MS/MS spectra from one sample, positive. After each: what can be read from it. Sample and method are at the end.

Spectrum(title=1, charge_state="1+", prec_mz=785.5912, mzs=np.array([222.1595, 260.1196, 275.2059, 301.2240, 321.2564, 333.1906, 339.2682, 357.1818, 357.2800, 357.3500, 358.2817, 373.2712, 374.2855, 375.2763]), intensities=np.array([8, 8, 12, 8, 8, 8, 9, 9, 100, 8, 38, 12, 10, 8]), annotation=["", "", "", "", "C24H33+", "C16H29O7+", "C24H35O+", "", "C24H37O2+", "C26H45+", "", "", "", "C20H39O6+"])
ID: The ion is C48H81O8+. Retention time: 5.7 min.

Spectrum(title=2, charge_state="1+", prec_mz=781.5603, mzs=np.array([229.1531, 309.2573, 310.2610, 337.2527, 355.2630, 356.2684, 357.2689, 373.2758, 374.2769, 387.3178, 390.3006, 391.2841, 392.2904, 393.2962]), intensities=np.array([4, 24, 12, 16, 60, 19, 8, 100, 28, 5, 4, 51, 16, 5]), annotation=["", "C23H33+", "", "C24H33O+", "C24H35O2+", "", "", "C24H37O3+", "", "", "", "C24H39O4+", "", ""])
ID: The ion is C48H77O8+. Class: Steroids and steroid derivatives. Retention time: 6.1 min.

Spectrum(title=3, charge_state="1+", prec_mz=623.5215, mzs=np.array([49.9594, 131.0661, 166.0516, 282.7321, 299.2648, 319.2256, 321.2384, 322.2430, 323.2570, 324.0351, 324.2601, 325.2580, 327.2815, 444.6944]), intensities=np.array([2, 1, 1, 1, 2, 2, 13, 4, 100, 2, 21, 3, 2, 1]), annotation=["", "", "", "", "", "", "C18H34NaO3+", "", "", "", "", "", "", ""])
ID: The ion is C36H72NaO6+. Retention time: 7.7 min.

Spectrum(title=4, charge_state="1+", prec_mz=728.5542, mzs=np.array([107.0923, 164.0089, 167.0362, 173.0890, 184.0737, 300.2449, 339.2886, 340.2937, 385.2775, 390.2758, 407.2889, 432.1487, 667.2053, 725.4543]), intensities=np.array([10, 9, 9, 9, 100, 9, 20, 13, 10, 19, 9, 9, 9, 10]), annotation=["", "", "", "", "C5H15NO4P+", "", "C21H39O3+", "", "C28H35N+•", "C20H41NO4P+", "", "", "", ""])
ID: Precursor ion composition C41H79NO7P+; no structure assigned. Retention time: 8.9 min.

Spectrum(title=5, charge_state="1+", prec_mz=728.5562, mzs=np.array([86.0999, 124.9978, 137.1310, 155.0163, 184.0744, 186.1219, 308.2962, 339.2883, 339.3582, 340.2941, 367.3206, 389.2458, 390.2788, 529.0067]), intensities=np.array([12, 14, 11, 13, 100, 13, 18, 66, 12, 20, 15, 15, 31, 12]), annotation=["", "", "", "", "C5H15NO4P+", "", "C20H38NO+", "C21H39O3+", "", "", "C23H43O3+", "", "", ""])
ID: Formula only (level 4): ion C41H79NO7P+; adduct uncertain. Retention time: 9.4 min.

Spectrum(title=6, charge_state="1+", prec_mz=780.5888, mzs=np.array([135.1179, 146.9830, 184.0728, 307.2996, 308.3015, 389.3055, 390.3099, 392.2882, 393.2923, 599.4974, 600.5073, 639.5693, 641.5851, 723.4933]), intensities=np.array([10, 18, 17, 11, 12, 100, 33, 31, 14, 10, 9, 14, 11, 16]), annotation=["", "", "C5H15NO4P+", "C21H39O+", "", "C25H41O3+", "", "", "", "", "", "C43H75O3+", "C43H77O3+", ""])
ID: The ion is C45H83NO7P+. Class: Glycerophospholipids. Retention time: 9.6 min.

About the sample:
Organism or sample type: Mus musculus
Acquired on: maXis
Health: healthy
Extract: ethanol-water (9:1)
Method: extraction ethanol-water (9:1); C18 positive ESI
Sex: female
Genotype: specific pathogen free
Title: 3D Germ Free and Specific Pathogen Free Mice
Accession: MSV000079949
